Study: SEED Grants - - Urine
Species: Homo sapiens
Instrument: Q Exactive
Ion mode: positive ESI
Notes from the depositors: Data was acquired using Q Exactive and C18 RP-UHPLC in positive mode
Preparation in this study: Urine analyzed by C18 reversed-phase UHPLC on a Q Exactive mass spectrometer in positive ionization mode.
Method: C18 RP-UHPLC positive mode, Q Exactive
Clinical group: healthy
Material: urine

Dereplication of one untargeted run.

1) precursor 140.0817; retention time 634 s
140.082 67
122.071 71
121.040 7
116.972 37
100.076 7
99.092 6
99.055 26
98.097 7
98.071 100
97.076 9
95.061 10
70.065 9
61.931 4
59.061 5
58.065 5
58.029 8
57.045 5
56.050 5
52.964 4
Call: C6H10N3O+; most likely C6H9N3O as [M+H]+. No structure assigned. Class: Organonitrogen compounds.
Fragment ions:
  56.050 C3H6N+
  57.045 C2H5N2+
  58.029 C2H4NO+
  58.065 C3H8N+
  59.061 C2H7N2+
  70.065 C4H8N+
  95.061 C5H7N2+
  97.076 C5H9N2+
  98.071 C4H8N3+
  99.055 C4H7N2O+
  100.076 C5H10NO+
  122.071 C6H8N3+
  140.082 precursor

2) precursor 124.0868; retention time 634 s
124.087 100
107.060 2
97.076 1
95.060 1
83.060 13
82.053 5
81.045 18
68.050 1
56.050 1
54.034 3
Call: Ion formula C6H10N3+; adduct and structure open.
Fragment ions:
  54.034 C3H4N+
  56.050 C3H6N+
  68.050 C4H6N+
  81.045 C4H5N2+
  83.060 C4H7N2+
  107.060 C6H7N2+
  124.087 precursor

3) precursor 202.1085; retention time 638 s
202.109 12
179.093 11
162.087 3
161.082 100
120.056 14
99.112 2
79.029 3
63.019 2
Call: Ion formula C10H12N5+; adduct and structure open.
Fragment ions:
  120.056 C6H6N3+
  161.082 C8H9N4+
  202.109 precursor

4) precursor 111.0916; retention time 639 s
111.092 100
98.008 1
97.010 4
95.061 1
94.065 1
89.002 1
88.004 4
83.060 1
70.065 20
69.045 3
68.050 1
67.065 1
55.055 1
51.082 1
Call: Ion formula C6H11N2+; adduct and structure open.
Fragment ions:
  68.050 C4H6N+
  69.045 C3H5N2+
  70.065 C4H8N+
  83.060 C4H7N2+
  94.065 C6H8N+
  111.092 precursor

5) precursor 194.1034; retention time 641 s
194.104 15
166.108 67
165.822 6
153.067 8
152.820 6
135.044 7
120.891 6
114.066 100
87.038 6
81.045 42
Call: Ion formula C8H12N5O+; adduct and structure open.
Fragment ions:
  81.045 C4H5N2+
  114.066 C4H8N3O+
  166.108 C7H12N5+
  194.104 precursor

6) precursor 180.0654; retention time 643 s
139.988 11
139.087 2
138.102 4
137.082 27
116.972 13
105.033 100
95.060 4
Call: Ion formula C9H10NO3+; adduct and structure open. Class: Benzene and substituted derivatives.
Fragment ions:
  105.033 C7H5O+

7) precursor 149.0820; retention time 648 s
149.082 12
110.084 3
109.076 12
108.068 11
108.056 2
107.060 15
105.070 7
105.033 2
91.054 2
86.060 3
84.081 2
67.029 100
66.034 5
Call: Ion formula C7H9N4+; adduct and structure open.
Fragment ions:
  66.034 C4H4N+
  67.029 C3H3N2+
  107.060 C6H7N2+
  108.068 C6H8N2+•
  109.076 C6H9N2+
  149.082 precursor

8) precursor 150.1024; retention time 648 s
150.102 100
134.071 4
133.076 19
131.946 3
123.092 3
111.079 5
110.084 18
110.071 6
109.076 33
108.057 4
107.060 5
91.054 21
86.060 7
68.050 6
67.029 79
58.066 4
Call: Ion formula C8H12N3+; adduct and structure open.
Fragment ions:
  58.066 C3H8N+
  67.029 C3H3N2+
  68.050 C4H6N+
  91.054 C7H7+
  107.060 C6H7N2+
  109.076 C6H9N2+
  110.071 C5H8N3+
  123.092 C7H11N2+
  133.076 C8H9N2+
  134.071 C7H8N3+
  150.102 precursor

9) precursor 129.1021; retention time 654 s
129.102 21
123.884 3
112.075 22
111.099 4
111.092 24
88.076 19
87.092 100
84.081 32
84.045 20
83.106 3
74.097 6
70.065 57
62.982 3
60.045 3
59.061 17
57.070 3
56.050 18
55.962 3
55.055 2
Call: C6H13N2O+; most likely C6H12N2O as [M+H]+. No structure assigned.
Fragment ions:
  56.050 C3H6N+
  59.061 C2H7N2+
  70.065 C4H8N+
  74.097 C4H12N+
  84.045 C4H6NO+
  84.081 C5H10N+
  87.092 C4H11N2+
  88.076 C4H10NO+
  111.092 C6H11N2+
  112.075 C6H10NO+
  129.102 precursor

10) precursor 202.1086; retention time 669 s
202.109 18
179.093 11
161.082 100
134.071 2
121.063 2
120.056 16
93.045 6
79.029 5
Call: Ion formula C10H12N5+; adduct and structure open.
Fragment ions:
  79.029 C4H3N2+
  93.045 C5H5N2+
  120.056 C6H6N3+
  161.082 C8H9N4+
  202.109 precursor

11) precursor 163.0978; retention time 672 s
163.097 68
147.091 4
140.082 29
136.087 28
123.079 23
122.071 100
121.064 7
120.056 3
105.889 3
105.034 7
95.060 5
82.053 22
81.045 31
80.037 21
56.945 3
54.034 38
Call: Ion formula C8H11N4+; adduct and structure open.
Fragment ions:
  54.034 C3H4N+
  80.037 C4H4N2+•
  81.045 C4H5N2+
  95.060 C5H7N2+
  122.071 C6H8N3+
  123.079 C6H9N3+•
  136.087 C7H10N3+
  163.097 precursor

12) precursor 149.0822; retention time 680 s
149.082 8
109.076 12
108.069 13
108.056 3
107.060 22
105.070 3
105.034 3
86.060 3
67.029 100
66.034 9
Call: Ion formula C7H9N4+; adduct and structure open.
Fragment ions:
  66.034 C4H4N+
  67.029 C3H3N2+
  107.060 C6H7N2+
  108.069 C6H8N2+•
  109.076 C6H9N2+
  149.082 precursor

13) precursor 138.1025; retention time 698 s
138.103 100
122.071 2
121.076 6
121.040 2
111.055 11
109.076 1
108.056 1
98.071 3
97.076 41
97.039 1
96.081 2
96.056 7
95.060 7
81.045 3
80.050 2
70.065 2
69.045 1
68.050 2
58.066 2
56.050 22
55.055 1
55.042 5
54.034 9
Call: Ion formula C7H12N3+; adduct and structure open.
Fragment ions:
  54.034 C3H4N+
  56.050 C3H6N+
  58.066 C3H8N+
  70.065 C4H8N+
  80.050 C5H6N+
  81.045 C4H5N2+
  95.060 C5H7N2+
  96.056 C4H6N3+
  96.081 C6H10N+
  97.076 C5H9N2+
  98.071 C4H8N3+
  121.076 C7H9N2+
  122.071 C6H8N3+
  138.103 precursor

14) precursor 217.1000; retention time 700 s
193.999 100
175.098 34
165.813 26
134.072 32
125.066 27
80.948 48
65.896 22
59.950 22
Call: No confident match or formula.

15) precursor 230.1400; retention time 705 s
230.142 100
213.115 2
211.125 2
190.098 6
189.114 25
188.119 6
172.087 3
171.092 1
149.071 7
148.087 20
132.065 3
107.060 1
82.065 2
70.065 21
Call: Unknown.

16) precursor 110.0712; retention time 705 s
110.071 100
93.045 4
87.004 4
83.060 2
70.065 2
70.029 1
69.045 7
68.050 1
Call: Ion formula C5H8N3+; adduct and structure open.
Fragment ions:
  68.050 C4H6N+
  69.045 C3H5N2+
  70.065 C4H8N+
  83.060 C4H7N2+
  93.045 C5H5N2+
  110.071 precursor
